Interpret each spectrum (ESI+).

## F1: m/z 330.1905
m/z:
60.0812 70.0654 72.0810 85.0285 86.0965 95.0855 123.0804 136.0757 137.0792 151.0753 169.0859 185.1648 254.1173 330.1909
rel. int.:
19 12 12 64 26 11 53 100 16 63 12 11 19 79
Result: [M+H]+ of CAR 9:2;O2, C16H27NO6 (rule-based lipid annotation). Elutes at 149 s.
Annotated peaks: 60.0812 = C3H10N+; 70.0654 = C4H8N+; 72.0810 = C4H10N+; 85.0285 = C4H5O2+; 86.0965 = C5H12N+; 95.0855 = C7H11+; 123.0804 = C8H11O+; 136.0757 = C8H10NO+; 151.0753 = C9H11O2+; 169.0859 = C9H13O3+; 330.1909 = C16H28NO6+ precursor

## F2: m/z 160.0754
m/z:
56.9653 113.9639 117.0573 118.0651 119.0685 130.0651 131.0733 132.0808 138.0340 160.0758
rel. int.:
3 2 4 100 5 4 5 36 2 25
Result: Ion formula C10H10NO+; adduct and structure open. Possibly formed in the source. Elutes at 165 s.
Annotated peaks: 118.0651 = C8H8N+ (C2H2O lost); 130.0651 = C9H8N+ (CH2O lost); 132.0808 = C9H10N+ (CO lost); 160.0758 = C10H10NO+ precursor

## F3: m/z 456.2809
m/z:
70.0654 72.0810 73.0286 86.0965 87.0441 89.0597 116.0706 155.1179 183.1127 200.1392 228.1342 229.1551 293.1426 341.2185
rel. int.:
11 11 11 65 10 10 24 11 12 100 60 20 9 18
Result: Likely formula C21H37N5O6 ([M+H]+, ion C21H38N5O6+). Elutes at 178 s.
Annotated peaks: 70.0654 = C4H8N+; 72.0810 = C4H10N+; 73.0286 = C3H5O2+; 86.0965 = C5H12N+; 87.0441 = C4H7O2+; 116.0706 = C5H10NO2+; 155.1179 = C8H15N2O+; 183.1127 = C9H15N2O2+; 200.1392 = C9H18N3O2+; 228.1342 = C10H18N3O3+; 229.1551 = C11H21N2O3+; 341.2185 = C16H29N4O4+

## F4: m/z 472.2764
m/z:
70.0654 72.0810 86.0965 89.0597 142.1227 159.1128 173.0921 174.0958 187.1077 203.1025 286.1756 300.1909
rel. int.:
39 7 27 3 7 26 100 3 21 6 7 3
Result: Likely formula C21H37N5O7 ([M+H]+, ion C21H38N5O7+). Elutes at 151 s.
Annotated peaks: 70.0654 = C4H8N+; 72.0810 = C4H10N+; 86.0965 = C5H12N+; 142.1227 = C8H16NO+; 159.1128 = C7H15N2O2+; 173.0921 = C7H13N2O3+; 187.1077 = C8H15N2O3+; 203.1025 = C8H15N2O4+; 286.1756 = C13H24N3O4+

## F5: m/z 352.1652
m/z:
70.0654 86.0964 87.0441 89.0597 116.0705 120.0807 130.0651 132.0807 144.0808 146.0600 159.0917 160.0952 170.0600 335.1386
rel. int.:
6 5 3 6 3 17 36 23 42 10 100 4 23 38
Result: [M+H]+ of Trp-Phe (C20H21N3O3); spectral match. NC(Cc1c[nH]c2ccccc12)C(=O)NC(Cc1ccccc1)C(=O)O. Elutes at 200 s.
Annotated peaks: 120.0807 = C8H10N+ phenylalanine immonium; 130.0651 = C9H8N+ indolylmethyl (quinolinium); 132.0807 = C9H10N+ from *Cc1c[nH]c2ccccc12; 144.0808 = C10H10N+; 146.0600 = C9H8NO+; 159.0917 = C10H11N2+ tryptophan immonium; 170.0600 = C11H8NO+; 335.1386 = C20H19N2O3+ (NH3 lost)

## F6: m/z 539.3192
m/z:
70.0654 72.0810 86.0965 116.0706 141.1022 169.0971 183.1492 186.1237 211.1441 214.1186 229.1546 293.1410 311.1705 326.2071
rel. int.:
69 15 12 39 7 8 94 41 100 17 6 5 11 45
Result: Likely formula C25H42N6O7 ([M+H]+, ion C25H43N6O7+). Class: Polypeptides. Elutes at 179 s.
Annotated peaks: 70.0654 = C4H8N+; 72.0810 = C4H10N+; 86.0965 = C5H12N+; 116.0706 = C5H10NO2+; 141.1022 = C7H13N2O+; 169.0971 = C8H13N2O2+; 183.1492 = C10H19N2O+; 186.1237 = C8H16N3O2+; 211.1441 = C11H19N2O2+; 214.1186 = C9H16N3O3+; 229.1546 = C11H21N2O3+; 311.1705 = C14H23N4O4+; 326.2071 = C16H28N3O4+
Candidates for C25H42N6O7 [M+H]+, with the chance of each: CCC(C)C(NC(=O)C1CCCN1C(=O)C(NC(=O)C(N)CC(N)=O)C(C)C)C(=O)N1CCCC1C(=O)O (in silico) 0.08; CC(C)CC(NC(=O)C1CCCN1C(=O)C(NC(=O)C(N)CC(N)=O)C(C)C)C(=O)N1CCCC1C(=O)O (in silico) 0.05; something else 0.87

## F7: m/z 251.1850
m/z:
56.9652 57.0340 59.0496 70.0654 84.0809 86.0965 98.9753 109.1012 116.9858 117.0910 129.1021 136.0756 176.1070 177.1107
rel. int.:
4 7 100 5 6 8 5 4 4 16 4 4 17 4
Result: Likely formula C12H26O5 ([M+H]+, ion C12H27O5+). Class: Organooxygen compounds. Elutes at 175 s.
Annotated peaks: 57.0340 = C3H5O+; 59.0496 = C3H7O+; 109.1012 = C8H13+; 117.0910 = C6H13O2+
Candidates for C12H26O5 [M+H]+, with the chance of each: Tetrapropylene glycol, CC(O)COC(C)COC(C)COC(C)CO 0.48; CC(O)COCC(C)OC(C)COCC(C)O 0.06; 3-[3-[3-(3-hydroxypropoxy)propoxy]propoxy]propan-1-ol, OCCCOCCCOCCCOCCCO 0.05; CC(O)COC(C)COCC(C)OCC(C)O 0.03; something else 0.38

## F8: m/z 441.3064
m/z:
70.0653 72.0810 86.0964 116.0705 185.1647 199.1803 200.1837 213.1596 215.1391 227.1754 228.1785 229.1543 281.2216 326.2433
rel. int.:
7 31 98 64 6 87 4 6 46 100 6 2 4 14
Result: Likely formula C22H40N4O5 ([M+H]+, ion C22H41N4O5+). Elutes at 184 s.
Annotated peaks: 70.0653 = C4H8N+; 72.0810 = C4H10N+; 86.0964 = C5H12N+; 116.0705 = C5H10NO2+; 185.1647 = C10H21N2O+; 199.1803 = C11H23N2O+; 213.1596 = C11H21N2O2+; 215.1391 = C10H19N2O3+; 227.1754 = C12H23N2O2+; 326.2433 = C17H32N3O3+

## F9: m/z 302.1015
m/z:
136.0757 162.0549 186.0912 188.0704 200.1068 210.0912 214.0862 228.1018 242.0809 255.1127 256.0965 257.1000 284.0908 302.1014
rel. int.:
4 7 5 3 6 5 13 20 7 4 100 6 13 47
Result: Best ion formula, uncertain: C16H16NO5+. Elutes at 208 s.
Annotated peaks: 136.0757 = C8H10NO+; 162.0549 = C9H8NO2+; 186.0912 = C12H12NO+; 200.1068 = C13H14NO+; 210.0912 = C14H12NO+ (C2H4O4 lost); 214.0862 = C13H12NO2+ (C3H4O3 lost); 228.1018 = C14H14NO2+ (C2H2O3 lost); 242.0809 = C14H12NO3+ (C2H4O2 lost); 256.0965 = C15H14NO3+ (CH2O2 lost); 284.0908 = C16H14NO4+ (H2O lost); 302.1014 = C16H16NO5+ precursor

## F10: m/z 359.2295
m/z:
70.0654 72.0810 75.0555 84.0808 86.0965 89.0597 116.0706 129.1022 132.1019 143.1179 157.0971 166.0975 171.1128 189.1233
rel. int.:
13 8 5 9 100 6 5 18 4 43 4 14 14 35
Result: Likely formula C16H30N4O5 ([M+H]+, ion C16H31N4O5+). Class: Polypeptides. Elutes at 153 s.
Annotated peaks: 70.0654 = C4H8N+; 72.0810 = C4H10N+; 75.0555 = C2H7N2O+; 84.0808 = C5H10N+; 86.0965 = C5H12N+; 89.0597 = C4H9O2+; 116.0706 = C5H10NO2+; 129.1022 = C6H13N2O+; 143.1179 = C7H15N2O+; 166.0975 = C8H12N3O+; 171.1128 = C8H15N2O2+; 189.1233 = C8H17N2O3+

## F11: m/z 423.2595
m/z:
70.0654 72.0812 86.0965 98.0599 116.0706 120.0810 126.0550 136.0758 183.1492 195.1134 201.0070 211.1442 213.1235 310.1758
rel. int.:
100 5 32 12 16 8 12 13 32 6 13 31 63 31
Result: Likely formula C21H34N4O5 ([M+H]+, ion C21H35N4O5+). Class: Polypeptides. Elutes at 111 s.
Annotated peaks: 70.0654 = C4H8N+; 72.0812 = C4H10N+; 86.0965 = C5H12N+; 98.0599 = C5H8NO+; 116.0706 = C5H10NO2+; 120.0810 = C8H10N+; 126.0550 = C6H8NO2+; 136.0758 = C8H10NO+; 183.1492 = C10H19N2O+; 195.1134 = C10H15N2O2+; 211.1442 = C11H19N2O2+; 213.1235 = C10H17N2O3+; 310.1758 = C15H24N3O4+
Candidates for C21H34N4O5 [M+H]+, with the chance of each: CC(C)CC(N)C(=O)N1CCCC1C(=O)N1CCCC1C(=O)N1CCCC1C(=O)O (in silico) 0.12; CCC(C)C(N)C(=O)N1CCCC1C(=O)N1CCCC1C(=O)N1CCCC1C(=O)O (in silico) 0.09; something else 0.79

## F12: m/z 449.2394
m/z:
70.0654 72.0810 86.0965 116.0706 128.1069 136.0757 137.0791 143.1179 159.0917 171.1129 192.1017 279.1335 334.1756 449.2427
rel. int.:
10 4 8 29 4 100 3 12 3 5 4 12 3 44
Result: Likely formula C22H32N4O6 ([M+H]+, ion C22H33N4O6+). Elutes at 168 s.
Annotated peaks: 70.0654 = C4H8N+; 72.0810 = C4H10N+; 86.0965 = C5H12N+; 116.0706 = C5H10NO2+; 136.0757 = C8H10NO+; 143.1179 = C7H15N2O+; 171.1129 = C8H15N2O2+; 192.1017 = C11H14NO2+; 279.1335 = C14H19N2O4+; 449.2427 = C22H33N4O6+ precursor

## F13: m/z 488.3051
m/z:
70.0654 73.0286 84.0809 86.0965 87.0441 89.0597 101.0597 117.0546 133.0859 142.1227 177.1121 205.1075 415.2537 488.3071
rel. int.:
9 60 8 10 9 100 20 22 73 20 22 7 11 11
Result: Ion formula C21H46NO11+; adduct and structure open. Elutes at 176 s.
Annotated peaks: 73.0286 = C3H5O2+; 87.0441 = C4H7O2+; 89.0597 = C4H9O2+; 101.0597 = C5H9O2+; 117.0546 = C5H9O3+; 177.1121 = C8H17O4+; 205.1075 = C9H17O5+; 415.2537 = C18H39O10+ (C3H7NO lost); 488.3071 = C21H46NO11+ precursor
Candidates, with the chance of each: CCOC(=O)CCOCCOCCOCCOCCOCCOCCOCCOCCO as [M+NH4]+ 0.27; OCCOCCOCCOCCOCCOCCOCCOCCOCCOCC1CO1 as [M+NH4]+ 0.07; NCOCCOCCOCCOCCOCCOCCOCCOCCOCCOCCO as [M+H]+ 0.03; O=CCCOCCOCCOCCOCCOCCOCCOCCOCCOCCO as [M+NH4]+ (in silico) 0.03; something else 0.60

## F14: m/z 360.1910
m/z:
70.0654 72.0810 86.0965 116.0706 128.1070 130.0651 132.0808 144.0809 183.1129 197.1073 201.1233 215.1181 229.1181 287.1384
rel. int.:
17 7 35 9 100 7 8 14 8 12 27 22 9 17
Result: Likely formula C19H25N3O4 ([M+H]+, ion C19H26N3O4+). Class: Carboxylic acids and derivatives. Elutes at 164 s.
Annotated peaks: 70.0654 = C4H8N+; 72.0810 = C4H10N+; 86.0965 = C5H12N+; 116.0706 = C5H10NO2+; 128.1070 = C7H14NO+; 130.0651 = C9H8N+; 132.0808 = C9H10N+; 144.0809 = C10H10N+; 183.1129 = C9H15N2O2+; 197.1073 = C13H13N2+; 201.1233 = C9H17N2O3+; 215.1181 = C13H15N2O+; 229.1181 = C10H17N2O4+; 287.1384 = C16H19N2O3+ (C3H7NO lost)

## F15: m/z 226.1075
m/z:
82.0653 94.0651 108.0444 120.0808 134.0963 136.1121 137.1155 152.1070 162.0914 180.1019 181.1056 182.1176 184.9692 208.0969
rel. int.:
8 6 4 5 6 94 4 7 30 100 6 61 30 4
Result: Likely formula C11H15NO4 ([M+H]+, ion C11H16NO4+). Elutes at 231 s.
Annotated peaks: 82.0653 = C5H8N+; 94.0651 = C6H8N+; 108.0444 = C6H6NO+; 120.0808 = C8H10N+; 134.0963 = C9H12N+ (C2H4O4 lost); 136.1121 = C9H14N+ (C2H2O4 lost); 152.1070 = C9H14NO+ (C2H2O3 lost); 162.0914 = C10H12NO+ (CH2O2 + H2O lost); 180.1019 = C10H14NO2+ (CH2O2 lost); 182.1176 = C10H16NO2+ (CO2 lost)

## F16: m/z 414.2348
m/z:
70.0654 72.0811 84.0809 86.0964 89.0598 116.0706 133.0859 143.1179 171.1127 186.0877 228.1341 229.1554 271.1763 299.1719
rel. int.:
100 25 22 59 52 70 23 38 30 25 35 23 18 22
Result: Likely formula C18H31N5O6 ([M+H]+, ion C18H32N5O6+). Elutes at 124 s.
Annotated peaks: 70.0654 = C4H8N+; 72.0811 = C4H10N+; 84.0809 = C5H10N+; 86.0964 = C5H12N+; 89.0598 = C4H9O2+; 116.0706 = C5H10NO2+; 143.1179 = C7H15N2O+; 171.1127 = C8H15N2O2+; 186.0877 = C7H12N3O3+; 228.1341 = C10H18N3O3+; 229.1554 = C11H21N2O3+; 271.1763 = C12H23N4O3+; 299.1719 = C13H23N4O4+

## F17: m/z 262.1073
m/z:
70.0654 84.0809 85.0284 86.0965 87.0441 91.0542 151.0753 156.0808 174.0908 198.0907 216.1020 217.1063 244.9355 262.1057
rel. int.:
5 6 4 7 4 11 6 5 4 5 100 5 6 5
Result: Likely formula C14H15NO4 ([M+H]+, ion C14H16NO4+). Elutes at 207 s.
Annotated peaks: 70.0654 = C4H8N+; 84.0809 = C5H10N+; 85.0284 = C4H5O2+; 87.0441 = C4H7O2+; 91.0542 = C7H7+; 151.0753 = C9H11O2+; 156.0808 = C11H10N+; 174.0908 = C11H12NO+ (C3H4O3 lost); 198.0907 = C13H12NO+ (CH2O2 + H2O lost); 216.1020 = C13H14NO2+ (CH2O2 lost); 262.1057 = C14H16NO4+ precursor
Candidates for C14H15NO4 [M+H]+, with the chance of each: CC(=O)C=CC(=O)NC(Cc1ccccc1)C(=O)O (in silico) 0.14; something else 0.86

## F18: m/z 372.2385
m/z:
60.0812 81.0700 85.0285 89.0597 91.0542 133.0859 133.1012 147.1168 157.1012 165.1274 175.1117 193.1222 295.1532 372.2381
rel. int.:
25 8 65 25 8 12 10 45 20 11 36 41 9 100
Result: Lipid: CAR 12:2;O2 (C19H33NO6, [M+H]+). Elutes at 226 s.
Annotated peaks: 60.0812 = C3H10N+; 81.0700 = C6H9+; 85.0285 = C4H5O2+; 89.0597 = C4H9O2+; 91.0542 = C7H7+; 147.1168 = C11H15+; 157.1012 = C12H13+; 165.1274 = C11H17O+; 175.1117 = C12H15O+; 193.1222 = C12H17O2+; 295.1532 = C16H23O5+ (C3H11NO lost); 372.2381 = C19H34NO6+ precursor

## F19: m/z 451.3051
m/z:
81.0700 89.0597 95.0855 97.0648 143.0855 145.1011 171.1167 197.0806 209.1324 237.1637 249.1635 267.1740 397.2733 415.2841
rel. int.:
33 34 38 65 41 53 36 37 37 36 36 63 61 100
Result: Ion formula C26H43O6+; adduct and structure open. Class: Steroids and steroid derivatives. Elutes at 240 s.
Annotated peaks: 81.0700 = C6H9+; 95.0855 = C7H11+; 97.0648 = C6H9O+; 143.0855 = C11H11+; 145.1011 = C11H13+; 171.1167 = C13H15+; 197.0806 = C10H13O4+; 209.1324 = C16H17+; 237.1637 = C18H21+; 397.2733 = C26H37O3+ (3 H2O lost); 415.2841 = C26H39O4+ (2 H2O lost)

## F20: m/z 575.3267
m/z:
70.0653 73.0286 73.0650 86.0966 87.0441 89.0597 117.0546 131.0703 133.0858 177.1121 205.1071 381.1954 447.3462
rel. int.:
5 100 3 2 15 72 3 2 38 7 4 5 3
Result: Likely formula C25H50O14 ([M+H]+, ion C25H51O14+). Class: Carboxylic acids and derivatives. Elutes at 196 s.
Annotated peaks: 73.0286 = C3H5O2+; 87.0441 = C4H7O2+; 89.0597 = C4H9O2+; 177.1121 = C8H17O4+
Candidates for C25H50O14 [M+H]+, with the chance of each: O=COCCOCCOCCOCCOCCOCCOCCOCCOCCOCCOCCOCCO (in silico) 0.16; O=C(O)CCOCCOCCOCCOCCOCCOCCOCCOCCOCCOCCOCCO 0.06; COC(=O)COCCOCCOCCOCCOCCOCCOCCOCCOCCOCCOCCO 0.04; something else 0.74

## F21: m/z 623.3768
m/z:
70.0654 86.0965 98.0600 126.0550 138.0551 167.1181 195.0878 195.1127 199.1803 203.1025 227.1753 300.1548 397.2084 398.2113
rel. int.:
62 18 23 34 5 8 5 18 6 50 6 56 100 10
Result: Likely formula C30H50N6O8 ([M+H]+, ion C30H51N6O8+). Class: Polypeptides. Elutes at 154 s.
Annotated peaks: 70.0654 = C4H8N+; 86.0965 = C5H12N+; 98.0600 = C5H8NO+; 126.0550 = C6H8NO2+; 138.0551 = C7H8NO2+; 167.1181 = C9H15N2O+; 195.0878 = C8H11N4O2+; 195.1127 = C10H15N2O2+; 199.1803 = C11H23N2O+; 203.1025 = C8H15N2O4+; 227.1753 = C12H23N2O2+; 300.1548 = C13H22N3O5+; 397.2084 = C18H29N4O6+

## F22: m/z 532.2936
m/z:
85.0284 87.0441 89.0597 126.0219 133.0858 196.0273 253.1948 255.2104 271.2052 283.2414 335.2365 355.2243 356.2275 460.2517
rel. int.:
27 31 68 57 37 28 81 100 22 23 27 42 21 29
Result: Likely formula C26H45NO8S ([M+H]+, ion C26H46NO8S+). Class: Steroids and steroid derivatives. Elutes at 229 s.
Annotated peaks: 85.0284 = C4H5O2+; 87.0441 = C4H7O2+; 89.0597 = C4H9O2+; 126.0219 = C2H8NO3S+; 196.0273 = C5H10NO5S+; 253.1948 = C19H25+; 255.2104 = C19H27+; 271.2052 = C19H27O+; 283.2414 = C21H31+; 335.2365 = C24H31O+; 460.2517 = C26H38NO4S+ (H8O4 lost)

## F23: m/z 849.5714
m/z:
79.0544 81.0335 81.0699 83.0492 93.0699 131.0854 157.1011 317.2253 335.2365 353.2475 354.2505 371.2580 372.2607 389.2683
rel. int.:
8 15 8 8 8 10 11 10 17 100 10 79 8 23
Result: Ion formula C48H81O12+; adduct and structure open. Class: Steroids and steroid derivatives. Elutes at 239 s.
Annotated peaks: 79.0544 = C6H7+; 81.0335 = C5H5O+; 81.0699 = C6H9+; 83.0492 = C5H7O+; 93.0699 = C7H9+; 131.0854 = C10H11+; 157.1011 = C12H13+; 317.2253 = C24H29+; 335.2365 = C24H31O+; 353.2475 = C24H33O2+; 371.2580 = C24H35O3+; 389.2683 = C24H37O4+
Candidates for C24H40O6 [2M+H]+, with the chance of each: CC(CCC(=O)O)C1CCC2C3C(O)C(O)C4CC(O)CCC4(C)C3CC(O)C12C 0.30; 1beta-Hydroxycholic acid, CC(CCC(=O)O)C1CCC2C3C(O)CC4CC(O)CC(O)C4(C)C3CC(O)C12C 0.07; 2b-Hydroxycholate, CC(CCC(=O)O)C1CCC2C3C(O)CC4CC(O)C(O)CC4(C)C3CC(O)C12C 0.06; CC(CCC(=O)O)C1CCC2C3C(O)CC4(O)CC(O)CCC4(C)C3CC(O)C12C 0.04; something else 0.53

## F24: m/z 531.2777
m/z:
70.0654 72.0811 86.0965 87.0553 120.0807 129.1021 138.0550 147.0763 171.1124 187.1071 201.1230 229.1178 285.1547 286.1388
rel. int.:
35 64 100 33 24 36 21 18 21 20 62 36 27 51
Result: Likely formula C22H38N6O9 ([M+H]+, ion C22H39N6O9+). Class: Polypeptides. Elutes at 115 s.
Annotated peaks: 70.0654 = C4H8N+; 72.0811 = C4H10N+; 86.0965 = C5H12N+; 87.0553 = C3H7N2O+; 120.0807 = C8H10N+; 129.1021 = C6H13N2O+; 138.0550 = C7H8NO2+; 147.0763 = C5H11N2O3+; 171.1124 = C8H15N2O2+; 187.1071 = C8H15N2O3+; 201.1230 = C9H17N2O3+; 229.1178 = C10H17N2O4+; 286.1388 = C12H20N3O5+

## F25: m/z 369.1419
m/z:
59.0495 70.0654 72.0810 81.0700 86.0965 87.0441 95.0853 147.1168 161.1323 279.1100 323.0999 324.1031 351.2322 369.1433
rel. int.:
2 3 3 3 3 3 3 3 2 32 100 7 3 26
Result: No annotation. Elutes at 233 s.

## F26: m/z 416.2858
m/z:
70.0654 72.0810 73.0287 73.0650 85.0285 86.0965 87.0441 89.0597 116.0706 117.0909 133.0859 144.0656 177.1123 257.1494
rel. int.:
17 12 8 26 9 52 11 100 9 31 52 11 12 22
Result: Ion formula C18H42NO9+; adduct and structure open. Class: Organooxygen compounds. Elutes at 186 s.
Annotated peaks: 73.0287 = C3H5O2+; 73.0650 = C4H9O+; 85.0285 = C4H5O2+; 87.0441 = C4H7O2+; 89.0597 = C4H9O2+; 117.0909 = C6H13O2+; 177.1123 = C8H17O4+

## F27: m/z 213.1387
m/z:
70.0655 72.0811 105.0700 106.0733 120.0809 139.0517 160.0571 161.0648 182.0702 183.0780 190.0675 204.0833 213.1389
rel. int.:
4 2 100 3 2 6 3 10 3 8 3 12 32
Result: Ion formula C14H17N2+; adduct and structure open. Elutes at 140 s.
Annotated peaks: 105.0700 = C8H9+; 213.1389 = C14H17N2+ precursor
Candidates for C14H17N2 [M]+, with the chance of each: 4-methyl-1-[(3-methylphenyl)methyl]pyridin-1-ium-2-amine, Cc1cccc(C[n+]2ccc(C)cc2N)c1 0.13; 3-methyl-1-[(3-methylphenyl)methyl]pyridin-1-ium-2-amine, Cc1cccc(C[n+]2cccc(C)c2N)c1 0.10; 5-methyl-1-[(3-methylphenyl)methyl]pyridin-1-ium-2-amine, Cc1cccc(C[n+]2cc(C)ccc2N)c1 0.08; something else 0.69

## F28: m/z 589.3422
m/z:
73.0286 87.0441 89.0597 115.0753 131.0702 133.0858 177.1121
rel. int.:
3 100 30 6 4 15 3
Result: Ion formula C26H53O14+; adduct and structure open. Elutes at 203 s.
Annotated peaks: 87.0441 = C4H7O2+; 89.0597 = C4H9O2+; 115.0753 = C6H11O2+

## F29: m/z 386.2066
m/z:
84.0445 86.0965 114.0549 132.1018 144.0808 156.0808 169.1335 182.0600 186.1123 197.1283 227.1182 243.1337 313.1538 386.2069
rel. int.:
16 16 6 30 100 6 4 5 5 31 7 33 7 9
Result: Likely formula C21H27N3O4 ([M+H]+, ion C21H28N3O4+). Class: Carboxylic acids and derivatives. Elutes at 240 s.
Annotated peaks: 84.0445 = C4H6NO+; 86.0965 = C5H12N+; 114.0549 = C5H8NO2+; 132.1018 = C6H14NO2+; 144.0808 = C10H10N+; 156.0808 = C11H10N+; 169.1335 = C9H17N2O+; 182.0600 = C12H8NO+; 186.1123 = C9H16NO3+; 197.1283 = C10H17N2O2+; 227.1182 = C14H15N2O+; 243.1337 = C11H19N2O4+; 313.1538 = C18H21N2O3+ (C3H7NO lost); 386.2069 = C21H28N3O4+ precursor

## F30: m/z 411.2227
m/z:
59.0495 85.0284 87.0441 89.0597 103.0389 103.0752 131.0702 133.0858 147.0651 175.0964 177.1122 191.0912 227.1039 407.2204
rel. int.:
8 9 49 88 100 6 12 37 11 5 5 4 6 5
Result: Likely formula C18H34O10 ([M+H]+, ion C18H35O10+). Elutes at 156 s.
Annotated peaks: 59.0495 = C3H7O+; 85.0284 = C4H5O2+; 87.0441 = C4H7O2+; 89.0597 = C4H9O2+; 103.0389 = C4H7O3+; 103.0752 = C5H11O2+; 131.0702 = C6H11O3+; 147.0651 = C6H11O4+; 175.0964 = C8H15O4+; 177.1122 = C8H17O4+; 191.0912 = C8H15O5+
Candidates for C18H34O10 [M+H]+, with the chance of each: O=C1COCCOCCOCCOCCOCCOCCOCCOCCO1 (in silico) 0.15; something else 0.85

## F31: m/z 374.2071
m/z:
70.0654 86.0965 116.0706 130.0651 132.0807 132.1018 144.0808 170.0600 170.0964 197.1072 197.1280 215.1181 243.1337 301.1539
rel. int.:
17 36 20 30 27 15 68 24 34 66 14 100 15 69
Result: Likely formula C20H27N3O4 ([M+H]+, ion C20H28N3O4+). Elutes at 203 s.
Annotated peaks: 70.0654 = C4H8N+; 86.0965 = C5H12N+; 116.0706 = C5H10NO2+; 130.0651 = C9H8N+; 132.0807 = C9H10N+; 132.1018 = C6H14NO2+; 144.0808 = C10H10N+; 170.0600 = C11H8NO+; 170.0964 = C12H12N+; 197.1072 = C13H13N2+; 197.1280 = C10H17N2O2+; 215.1181 = C13H15N2O+; 243.1337 = C11H19N2O4+; 301.1539 = C17H21N2O3+ (C3H7NO lost)

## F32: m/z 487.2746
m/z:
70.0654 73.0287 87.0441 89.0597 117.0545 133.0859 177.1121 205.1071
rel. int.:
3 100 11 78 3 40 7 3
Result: Best ion formula, uncertain: C21H43O12+. Elutes at 184 s.
Annotated peaks: 73.0287 = C3H5O2+; 87.0441 = C4H7O2+; 89.0597 = C4H9O2+; 177.1121 = C8H17O4+
Candidates for C21H42O12 [M+H]+, with the chance of each: O=COCCOCCOCCOCCOCCOCCOCCOCCOCCOCCO (in silico) 0.14; something else 0.86

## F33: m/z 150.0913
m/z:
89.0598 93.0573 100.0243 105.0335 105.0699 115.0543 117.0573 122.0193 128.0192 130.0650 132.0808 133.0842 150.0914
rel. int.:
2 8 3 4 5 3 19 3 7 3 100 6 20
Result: Likely formula C9H11NO ([M+H]+, ion C9H12NO+). Elutes at 168 s.
Annotated peaks: 105.0335 = C7H5O+ (C2H7N lost); 105.0699 = C8H9+ (CH3NO lost); 117.0573 = C8H7N+•; 132.0808 = C9H10N+ (H2O lost); 150.0914 = C9H12NO+ precursor
Candidates for C9H11NO [M+H]+, with the chance of each: Cathinone, CC(N)C(=O)c1ccccc1 0.37; 2-amino-1-(4-methylphenyl)ethanone, Cc1ccc(C(=O)CN)cc1 0.05; 2-(methylamino)-1-phenylethanone, CNCC(=O)c1ccccc1 0.04; something else 0.54

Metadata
Organism: Homo sapiens
MS platform: Q Exactive
Study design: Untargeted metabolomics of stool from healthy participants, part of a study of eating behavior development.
Method: C18 RP-UHPLC, Q Exactive, positive mode
Clinical group: healthy
Material: stool
Extract: ethanol-water (9:1)
Dataset: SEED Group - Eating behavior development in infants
Tags: Metabolomics
